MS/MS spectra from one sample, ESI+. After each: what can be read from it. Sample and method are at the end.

MsmsSpectrum(spectrumId=1, parentMz=175.0868, chargeState="1+", mz=np.array([83.0863, 116.0713, 118.0656, 130.0655, 156.0685, 157.0764, 158.0603, 175.0868]), relInt=np.array([21, 36, 646, 407, 26, 1000, 350, 147]), annotation=["", "", "C8H8N+ (loss of C2H3NO)", "C9H8N+ (loss of CH3NO)", "", "C10H9N2+ (loss of H2O)", "C10H8NO+ (loss of NH3)", "C10H11N2O+ precursor"])
Result: Likely formula C10H10N2O ([M+H]+, ion C10H11N2O+). Confidence 1.00. tR 1.5 min.
Candidates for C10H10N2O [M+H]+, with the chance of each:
  2-amino-1-(1H-indol-3-yl)ethanone, NCC(=O)c1c[nH]c2ccccc12 0.33
  other 0.67

MsmsSpectrum(spectrumId=2, parentMz=259.2021, chargeState="1+", mz=np.array([84.0815, 130.0866, 130.1227, 196.1699, 241.1913, 242.1752, 259.2018]), relInt=np.array([1000, 774, 23, 557, 50, 179, 520]), annotation=["C5H10N+", "C6H12NO2+", "", "C12H22NO+ (loss of CH5NO2)", "C13H25N2O2+ (loss of H2O)", "C13H24NO3+ (loss of NH3)", "C13H27N2O3+ precursor"])
Result: Likely formula C13H26N2O3 ([M+H]+, ion C13H27N2O3+). Class: Carboxylic acids and derivatives. Confidence 0.98. tR 1.5 min.

MsmsSpectrum(spectrumId=3, parentMz=171.0654, chargeState="1+", mz=np.array([83.0499, 88.9533, 93.0341, 111.0446, 121.0402, 125.0602, 139.0393, 157.0135, 171.0653]), relInt=np.array([57, 50, 48, 562, 33, 23, 1000, 37, 128]), annotation=["C5H7O+ (loss of C3H4O3)", "", "C6H5O+ (loss of C2H6O3)", "C6H7O2+ (loss of C2H4O2)", "", "", "C7H7O3+ (loss of CH4O)", "", "C8H11O4+ precursor"])
Result: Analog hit: 2,6-Dimethoxy-4-methylphenol | COc1cc(C)cc(OC)c1O | [M+H]+ | delta +1.9793 | +O -CH2. Ion C8H11O4+, neutral C8H10O4. The link is tentative. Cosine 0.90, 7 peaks. tR 1.6 min.

MsmsSpectrum(spectrumId=4, parentMz=674.2518, chargeState="1+", mz=np.array([85.0291, 97.0290, 109.0289, 111.0445, 127.0393, 139.0392, 145.0497, 163.0603, 171.0654, 207.0655, 237.0760, 297.0970]), relInt=np.array([275, 77, 25, 42, 115, 343, 185, 49, 1000, 27, 34, 45]), annotation=["C4H5O2+", "C5H5O2+", "", "C6H7O2+", "C6H7O3+", "C7H7O3+", "C6H9O4+", "C6H11O5+", "C8H11O4+", "", "", "C14H17O7+"])
Result: The ion is C26H44NO19+. Confidence 1.00. tR 1.6 min.

MsmsSpectrum(spectrumId=5, parentMz=277.1161, chargeState="1+", mz=np.array([84.0816, 84.9607, 85.0290, 86.0969, 97.0289, 111.0444, 113.0214, 145.0605, 154.8180, 185.1082, 187.0848, 197.8906, 210.9693, 212.9464, 230.9558, 231.1135, 232.0947, 248.7254, 259.1075, 259.1378, 260.1490, 277.1169]), relInt=np.array([53, 34, 18, 38, 26, 25, 51, 21, 18, 71, 117, 19, 19, 59, 47, 141, 244, 19, 90, 19, 44, 1000]), annotation=["C5H10N+", "", "C4H5O2+", "C5H12N+", "C5H5O2+", "C6H7O2+", "C3H6NaO3+", "C5H9N2O3+", "", "C12H13N2+ (loss of H5NaO4)", "C9H12N2NaO+ (loss of C3H6O3)", "", "", "", "", "", "C11H15NNaO3+ (loss of CH3NO)", "", "", "", "", "C12H18N2NaO4+ precursor"])
Result: The ion is C12H18N2NaO4+. Confidence 0.94. tR 1.6 min.

MsmsSpectrum(spectrumId=6, parentMz=339.1633, chargeState="1+", mz=np.array([84.0813, 85.0292, 87.0085, 97.0289, 105.0185, 109.0290, 127.0391, 135.0033, 155.0426, 165.0273, 191.0437, 192.0268, 208.0688, 209.0528, 226.0800, 255.1129, 293.0818, 311.0924, 339.1631]), relInt=np.array([43, 104, 48, 40, 88, 37, 107, 87, 173, 47, 23, 21, 39, 113, 1000, 34, 23, 23, 815]), annotation=["C5H10N+", "C4H5O2+", "C3H3O3+", "C5H5O2+", "C3H5O4+", "", "C6H7O3+", "C2H3N2O5+", "C4H8N2NaO3+", "C5H6N2NaO3+", "", "", "", "C7H10N2NaO4+", "C7H13N3NaO4+", "", "", "", "C13H24N4NaO5+ precursor"])
Result: Likely formula C13H24N4O5 ([M+Na]+, ion C13H24N4NaO5+). Confidence 0.94. tR 1.7 min.

MsmsSpectrum(spectrumId=7, parentMz=317.1823, chargeState="1+", mz=np.array([86.0971, 87.0560, 99.0559, 132.1022, 141.0660, 141.1022, 152.0344, 158.0926, 166.0865, 169.0610, 183.1129, 186.0875, 187.1078, 200.1392, 211.1080, 212.0918, 229.1184, 237.1235, 246.1449, 254.1501, 299.1707, 300.1558]), relInt=np.array([204, 61, 57, 98, 521, 38, 121, 110, 156, 649, 37, 1000, 102, 65, 49, 182, 144, 75, 165, 622, 41, 78]), annotation=["C5H12N+", "C3H7N2O+", "C4H7N2O+", "C6H14NO2+", "C6H9N2O2+", "", "C7H6NO3+", "C6H12N3O2+", "C9H12NO2+", "C7H9N2O3+", "", "C7H12N3O3+", "C8H15N2O3+", "C9H18N3O2+", "C10H15N2O3+", "C10H14NO4+", "C10H17N2O4+ (loss of C3H8N2O)", "C12H17N2O3+ (loss of CH8N2O2)", "C10H20N3O4+ (loss of C3H5NO)", "C12H20N3O3+ (loss of CH5NO2)", "C13H23N4O4+ (loss of H2O)", "C13H22N3O5+ (loss of NH3)"])
Result: Likely formula C13H24N4O5 ([M+H]+, ion C13H25N4O5+). Class: Polypeptides. Confidence 1.00. tR 1.7 min.
Candidates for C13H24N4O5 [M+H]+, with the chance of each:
  Ala-Asn-Leu, CC(C)CC(NC(=O)C(CC(N)=O)NC(=O)C(C)N)C(=O)O 0.14
  Ala-Asn-Ile, CCC(C)C(NC(=O)C(CC(N)=O)NC(=O)C(C)N)C(=O)O 0.07
  other 0.79

MsmsSpectrum(spectrumId=8, parentMz=197.1288, chargeState="1+", mz=np.array([84.0814, 130.0865, 134.0966, 197.1287]), relInt=np.array([278, 141, 1000, 245]), annotation=["C5H10N+", "C6H12NO2+ (loss of C4H5N)", "C9H12N+ (loss of CH5NO2)", "C10H17N2O2+ precursor"])
Result: The ion is C10H17N2O2+. Class: Carboxylic acids and derivatives. Confidence 1.00. tR 1.7 min.

MsmsSpectrum(spectrumId=9, parentMz=204.0869, chargeState="1+", mz=np.array([84.0451, 85.0291, 96.0451, 97.0290, 98.0607, 114.0554, 116.0710, 126.0553, 138.0552, 140.0708, 144.0660, 145.0493, 158.0814, 168.0658, 186.0764, 204.0865]), relInt=np.array([57, 30, 37, 37, 64, 54, 34, 139, 64, 361, 27, 24, 1000, 30, 41, 95]), annotation=["C4H6NO+", "", "", "", "C5H8NO+", "C5H8NO2+ (loss of C3H6O3)", "", "C6H8NO2+ (loss of C2H6O3)", "C7H8NO2+ (loss of CH6O3)", "C7H10NO2+ (loss of CH2O2 + H2O)", "", "", "C7H12NO3+ (loss of CH2O2)", "", "C8H12NO4+ (loss of H2O)", "C8H14NO5+ precursor"])
Result: The ion is C8H14NO5+. Confidence 1.00. tR 1.8 min.

MsmsSpectrum(spectrumId=10, parentMz=655.3354, chargeState="1+", mz=np.array([84.0814, 98.0973, 112.1126, 129.1393, 155.1179, 198.1609, 212.1766, 229.2032, 240.1724, 249.0621, 251.0714, 251.1080, 254.1522, 265.0833, 626.3080, 638.3149, 655.3344]), relInt=np.array([63, 63, 187, 72, 171, 92, 79, 38, 40, 48, 86, 32, 24, 31, 34, 32, 1000]), annotation=["C5H10N+", "C6H12N+", "C7H14N+", "C7H17N2+", "C8H15N2O+", "C10H20N3O+", "C11H22N3O+", "C11H25N4O+", "", "", "C16H11O3+", "C17H15O2+", "", "C12H13N2O5+", "C33H44N3O9+ (loss of CH3N)", "", "C34H47N4O9+ precursor"])
Result: Likely formula C34H46N4O9 ([M+H]+, ion C34H47N4O9+). Confidence 0.93. tR 1.9 min.

MsmsSpectrum(spectrumId=11, parentMz=387.2715, chargeState="1+", mz=np.array([86.0970, 112.0874, 118.0867, 140.0820, 141.1025, 157.1090, 169.0974, 169.1335, 175.1188, 183.1498, 188.0707, 211.1432, 211.1570, 228.1833, 253.1660, 256.1768, 257.1613, 270.1927, 274.1877, 282.1819, 370.2444, 387.2722]), relInt=np.array([49, 62, 1000, 31, 80, 63, 115, 64, 29, 30, 23, 108, 119, 34, 49, 43, 62, 831, 157, 25, 66, 673]), annotation=["C5H12N+", "C5H10N3+", "C5H12NO2+", "", "C7H13N2O+", "C6H13N4O+", "C8H13N2O2+", "C9H17N2O+", "", "", "", "C9H17N5O+•", "", "", "C12H21N4O2+", "C11H22N5O2+", "C11H21N4O3+", "C12H24N5O2+", "C11H24N5O3+", "", "C17H32N5O4+ (loss of NH3)", "C17H35N6O4+ precursor"])
Result: Likely formula C17H34N6O4 ([M+H]+, ion C17H35N6O4+). Confidence 0.96. tR 1.9 min.

MsmsSpectrum(spectrumId=12, parentMz=237.1237, chargeState="1+", mz=np.array([82.0658, 84.0815, 94.0658, 96.0815, 120.0812, 132.0809, 134.0968, 143.0730, 146.0603, 146.0963, 148.1122, 158.0966, 160.0996, 163.1231, 166.0865, 173.1076, 175.1232, 176.1072, 191.0821, 191.1175, 219.1131, 237.1236]), relInt=np.array([42, 110, 107, 23, 712, 29, 33, 24, 119, 29, 861, 217, 26, 39, 831, 20, 1000, 65, 21, 49, 59, 176]), annotation=["C5H8N+", "C5H10N+", "C6H8N+", "", "C8H10N+", "", "", "", "C9H8NO+ (loss of C3H9NO2)", "", "C10H14N+ (loss of C2H3NO3)", "C11H12N+ (loss of CH5NO3)", "", "", "C9H12NO2+ (loss of C3H5NO)", "", "C11H15N2+ (loss of CH2O3)", "C11H14NO+ (loss of CH3NO2)", "", "C11H15N2O+ (loss of CH2O2)", "C12H15N2O2+ (loss of H2O)", "C12H17N2O3+ precursor"])
Result: The ion is C12H17N2O3+. Confidence 0.96. tR 1.9 min.

MsmsSpectrum(spectrumId=13, parentMz=274.1772, chargeState="1+", mz=np.array([86.0971, 115.0871, 132.1022, 143.0818, 157.1337, 203.1393, 229.1339]), relInt=np.array([433, 1000, 488, 630, 69, 224, 42]), annotation=["C5H12N+", "C5H11N2O+", "C6H14NO2+", "C6H11N2O2+", "C8H17N2O+", "C9H19N2O3+ (loss of C3H5NO)", ""])
Result: Likely formula C12H23N3O4 ([M+H]+, ion C12H24N3O4+). Confidence 1.00. tR 2.0 min.
Candidates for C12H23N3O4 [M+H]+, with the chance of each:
  Ala-Ala-Leu, CC(C)CC(NC(=O)C(C)NC(=O)C(C)N)C(=O)O 0.19
  Ala-Ala-Ile, CCC(C)C(NC(=O)C(C)NC(=O)C(C)N)C(=O)O 0.14
  other 0.67

MsmsSpectrum(spectrumId=14, parentMz=367.1503, chargeState="1+", mz=np.array([85.0291, 130.0655, 132.0811, 144.0810, 146.0603, 156.0810, 168.0810, 170.0603, 183.0920, 188.0709, 202.0867, 218.0662, 229.0975, 230.0814, 254.0817, 258.1127, 271.1080, 276.1234, 303.1338, 331.1292, 332.1130, 349.1397]), relInt=np.array([105, 204, 125, 330, 387, 336, 148, 96, 141, 716, 183, 122, 1000, 76, 79, 246, 97, 248, 90, 190, 515, 464]), annotation=["C4H5O2+", "C9H8N+", "C9H10N+", "C10H10N+", "C9H8NO+", "C11H10N+", "C12H10N+", "C11H8NO+", "C12H11N2+", "C11H10NO2+", "C12H12NO2+", "C8H12NO6+", "C13H13N2O2+", "C13H12NO3+", "", "C15H16NO3+", "", "C15H18NO4+ (loss of C2H5NO3)", "C16H19N2O4+ (loss of CH2O2 + H2O)", "", "C17H18NO6+ (loss of H2O + NH3)", ""])
Result: Tentative: 1-beta-D-Glucopyranosyl-L-tryptophan (C17H22N2O7, [M+H]+), NC(Cc1cn(C2OC(CO)C(O)C(O)C2O)c2ccccc12)C(=O)O, or a close isomer. tR 2.0 min.

MsmsSpectrum(spectrumId=15, parentMz=529.2010, chargeState="1+", mz=np.array([85.0292, 127.0393, 130.0657, 144.0807, 146.0601, 156.0811, 168.0811, 183.0921, 188.0709, 202.0868, 205.0975, 229.0973, 240.1023, 258.1126, 271.1078, 276.1228, 296.0918, 313.1192, 331.1281, 332.1126, 349.1396, 511.1936]), relInt=np.array([158, 49, 125, 189, 221, 213, 69, 105, 797, 77, 190, 1000, 56, 111, 55, 117, 55, 54, 79, 206, 376, 91]), annotation=["C4H5O2+", "C6H7O3+", "C9H8N+", "C10H10N+", "C9H8NO+", "C11H10N+", "C12H10N+", "C12H11N2+", "C11H10NO2+", "C12H12NO2+", "C11H13N2O2+", "C13H13N2O2+", "C15H14NO2+", "C15H16NO3+", "C15H15N2O3+", "C15H18NO4+", "", "", "C17H19N2O5+", "C17H18NO6+", "C17H21N2O6+", "C23H31N2O11+ (loss of H2O)"])
Result: Likely formula C23H32N2O12 ([M+H]+, ion C23H33N2O12+). Confidence 0.96. tR 2.0 min.

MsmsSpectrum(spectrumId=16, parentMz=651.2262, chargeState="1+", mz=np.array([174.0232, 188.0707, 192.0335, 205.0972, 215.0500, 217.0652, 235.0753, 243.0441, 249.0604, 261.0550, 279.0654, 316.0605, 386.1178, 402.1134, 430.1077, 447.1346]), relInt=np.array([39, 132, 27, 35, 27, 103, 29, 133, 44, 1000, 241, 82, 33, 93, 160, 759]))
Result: No annotation. tR 2.0 min.

MsmsSpectrum(spectrumId=17, parentMz=409.1872, chargeState="1+", mz=np.array([144.0810, 146.0602, 159.0920, 188.0708, 205.0974]), relInt=np.array([28, 209, 24, 1000, 267]), annotation=["", "C9H8NO+", "", "C11H10NO2+", "C11H13N2O2+"])
Result: The ion is C22H25N4O4+. Class: Indoles and derivatives. Confidence 0.99. tR 2.1 min.
Candidates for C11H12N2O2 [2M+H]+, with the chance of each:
  Tryptophan, NC(Cc1c[nH]c2ccccc12)C(=O)O 0.30
  other 0.70

MsmsSpectrum(spectrumId=18, parentMz=384.1142, chargeState="1+", mz=np.array([136.0620, 162.0777, 188.0565, 192.0518, 206.0675, 234.0622, 252.0730, 384.1156]), relInt=np.array([69, 104, 36, 54, 63, 91, 1000, 141]), annotation=["C5H6N5+ protonated adenine", "C7H8N5+", "", "C7H6N5O2+", "", "", "C9H10N5O4+", "C14H18N5O8+ precursor"])
Result: Putatively S-N6-succinyladenosine (C14H17N5O8, [M+H]+): O=C(O)CC(Nc1ncnc2c1ncn2C1OC(CO)C(O)C1O)C(=O)O. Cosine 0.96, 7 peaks. tR 2.1 min.

MsmsSpectrum(spectrumId=19, parentMz=433.2108, chargeState="1+", mz=np.array([118.0655, 144.0811, 146.0603, 159.0917, 188.0709, 205.0974, 365.1058]), relInt=np.array([22, 36, 207, 23, 1000, 292, 37]), annotation=["", "", "C9H8NO+", "", "C11H10NO2+", "C11H13N2O2+", ""])
Result: Likely formula C21H28N4O6 ([M+H]+, ion C21H29N4O6+). Confidence 0.97. tR 2.1 min.

MsmsSpectrum(spectrumId=20, parentMz=806.2938, chargeState="1+", mz=np.array([81.0343, 85.0291, 91.0396, 97.0291, 99.0447, 109.0290, 127.0393, 141.0550, 145.0498, 163.0605, 177.0549, 207.0658, 231.0661, 249.0765, 267.0870, 271.0812, 289.0925, 325.1138, 335.9417, 479.1284, 646.7186]), relInt=np.array([21, 1000, 60, 283, 49, 225, 388, 240, 880, 312, 55, 80, 37, 23, 162, 24, 39, 163, 23, 21, 21]), annotation=["", "C4H5O2+", "C3H7O3+", "C5H5O2+", "C5H7O2+", "C6H5O2+", "C6H7O3+", "C7H9O3+", "C6H9O4+", "C6H11O5+", "C10H9O3+", "C11H11O4+", "", "", "C13H15O6+", "", "", "C12H21O10+", "", "", ""])
Result: Likely formula C31H48O23 ([M+NH4]+, ion C31H52NO23+). Confidence 0.99. tR 2.1 min.
Candidates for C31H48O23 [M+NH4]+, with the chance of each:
  COc1cc(OC2OC(COC3OC(COC4OC(COC5OC(CO)C(O)C(O)C5O)C(O)C(O)C4O)C(O)C(O)C3O)C(O)C(O)C2O)ccc1O 0.11
  other 0.89

MsmsSpectrum(spectrumId=21, parentMz=399.2349, chargeState="1+", mz=np.array([84.0451, 84.0814, 86.0972, 112.0874, 113.0716, 115.0872, 116.0710, 129.0661, 140.0685, 158.0925, 175.1193, 197.1286, 207.0333, 251.0229, 253.0394, 269.0343, 311.2087, 315.1349, 339.2032, 381.1671, 382.2091, 399.2355]), relInt=np.array([37, 16, 69, 96, 24, 63, 163, 85, 38, 354, 230, 207, 30, 16, 25, 19, 35, 33, 35, 37, 33, 1000]), annotation=["C4H6NO+", "C5H10N+", "C5H12N+", "C5H10N3+", "C5H9N2O+", "C5H11N2O+", "C5H10NO2+", "C5H9N2O2+", "", "C6H12N3O2+", "C6H15N4O2+", "C10H17N2O2+", "", "", "", "", "C15H27N4O3+ (loss of C2H4N2O2)", "", "C16H27N4O4+ (loss of CH4N2O)", "", "C17H28N5O5+ (loss of NH3)", "C17H31N6O5+ precursor"])
Result: Likely formula C17H30N6O5 ([M+H]+, ion C17H31N6O5+). Class: Polypeptides. Confidence 0.96. tR 2.1 min.
Candidates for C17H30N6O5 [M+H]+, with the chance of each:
  CC(C)CC(NC(=O)C1CCC(=O)N1)C(=O)NC(CCCN=C(N)N)C(=O)O 0.45
  Pyroglutamylisoleucylarginine, CCC(C)C(NC(=O)C1CCC(=O)N1)C(=O)NC(CCCN=C(N)N)C(=O)O 0.12
  other 0.43

MsmsSpectrum(spectrumId=22, parentMz=382.1712, chargeState="1+", mz=np.array([85.0290, 90.0556, 98.0242, 116.0347, 124.0761, 142.0865, 166.0864, 174.1124, 184.0971, 202.1076, 220.1182]), relInt=np.array([20, 442, 26, 75, 42, 30, 20, 23, 158, 282, 1000]), annotation=["", "C3H8NO2+", "", "C4H6NO3+", "C7H10NO+", "", "", "", "C9H14NO3+", "C9H16NO4+", "C9H18NO5+"])
Result: The ion is C15H28NO10+. Class: Fatty Acyls. Confidence 1.00. tR 2.1 min.

MsmsSpectrum(spectrumId=23, parentMz=337.0901, chargeState="1+", mz=np.array([84.0815, 129.0312, 130.0653, 132.0811, 144.0809, 146.0601, 156.0806, 157.0263, 166.0865, 168.0809, 175.0368, 185.0425, 188.0556, 188.0708, 203.0529, 229.0973, 271.1079, 273.0758, 301.1195, 302.1028, 319.1290, 337.0895]), relInt=np.array([79, 69, 41, 54, 72, 116, 50, 198, 41, 61, 282, 221, 39, 220, 920, 184, 39, 41, 73, 111, 73, 1000]), annotation=["", "C7H6NaO+", "", "", "", "", "", "C8H6NaO2+", "", "", "C8H8NaO3+", "C6H10NaO5+", "", "", "C6H12NaO6+", "", "", "", "", "", "", "C14H18NaO8+ precursor"])
Result: Likely formula C14H18O8 ([M+Na]+, ion C14H18NaO8+). Class: Organooxygen compounds. Confidence 0.97. tR 2.2 min.
Candidates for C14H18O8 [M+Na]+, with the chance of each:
  Mandelic acid O-Glucopyranoside, O=C(O)C(OC1OC(CO)C(O)C(O)C1O)c1ccccc1 0.44
  other 0.56

MsmsSpectrum(spectrumId=24, parentMz=356.1568, chargeState="1+", mz=np.array([81.0342, 85.0291, 87.0084, 97.0290, 99.0447, 101.0602, 105.0188, 109.0289, 111.0447, 116.0711, 127.0393, 145.0498, 159.0288, 178.0726, 181.0862, 199.0969, 210.0221, 224.0779, 231.0501, 249.0606, 285.0974, 303.1076]), relInt=np.array([172, 617, 284, 320, 136, 98, 804, 263, 97, 61, 1000, 244, 57, 139, 91, 66, 143, 200, 335, 72, 89, 268]), annotation=["C5H5O+", "C4H5O2+", "C3H3O3+", "C5H5O2+", "C5H7O2+", "C5H9O2+", "C3H5O4+", "C6H5O2+", "C6H7O2+", "", "C6H7O3+", "C6H9O4+", "C6H7O5+", "", "C10H13O3+", "C10H15O4+", "", "C7H14NO7+", "", "", "C13H17O7+ (loss of H9NO3)", "C13H19O8+ (loss of 2 H2O + NH3)"])
Result: The ion is C13H26NO10+. Confidence 1.00. tR 2.2 min.

MsmsSpectrum(spectrumId=25, parentMz=255.1349, chargeState="1+", mz=np.array([84.0815, 85.0293, 111.0446, 130.0867, 134.0967, 146.0966, 148.1122, 162.0918, 163.1237, 164.1072, 173.1079, 174.0916, 176.1077, 191.1183, 192.1021, 197.1288, 209.1287, 213.9229, 219.1132, 237.1241, 255.1352]), relInt=np.array([259, 20, 20, 86, 1000, 191, 61, 53, 29, 39, 64, 127, 43, 241, 377, 280, 402, 22, 47, 128, 456]), annotation=["C5H10N+", "", "", "C6H12NO2+", "C9H12N+", "C10H12N+", "C10H14N+", "C10H12NO+ (loss of C2H7NO3)", "", "", "C11H13N2+ (loss of CH6O4)", "C11H12NO+ (loss of CH7NO3)", "C11H14NO+ (loss of CH5NO3)", "C11H15N2O+ (loss of CH2O2 + H2O)", "C11H14NO2+ (loss of CH5NO2)", "C10H17N2O2+ (loss of C2H2O2)", "C11H17N2O2+ (loss of CH2O2)", "", "C12H15N2O2+ (loss of 2 H2O)", "C12H17N2O3+ (loss of H2O)", "C12H19N2O4+ precursor"])
Result: Likely formula C12H18N2O4 ([M+H]+, ion C12H19N2O4+). Confidence 0.99. tR 2.2 min.
Candidates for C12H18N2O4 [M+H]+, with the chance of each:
  pyrraline, NC(CCCCn1c(C=O)ccc1CO)C(=O)O 0.09
  NC(CCCCn1cccc1C(=O)CO)C(=O)O (in silico) 0.05
  other 0.86

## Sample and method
Species: Mus musculus
Acquired on: Q Exactive
Study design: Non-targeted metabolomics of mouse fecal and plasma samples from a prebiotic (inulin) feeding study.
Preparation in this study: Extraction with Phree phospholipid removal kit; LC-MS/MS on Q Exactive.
Extract: Phree phospholipid removal kit
Treatment: inulin prebiotic
Project: Plasma and Fecal Samples
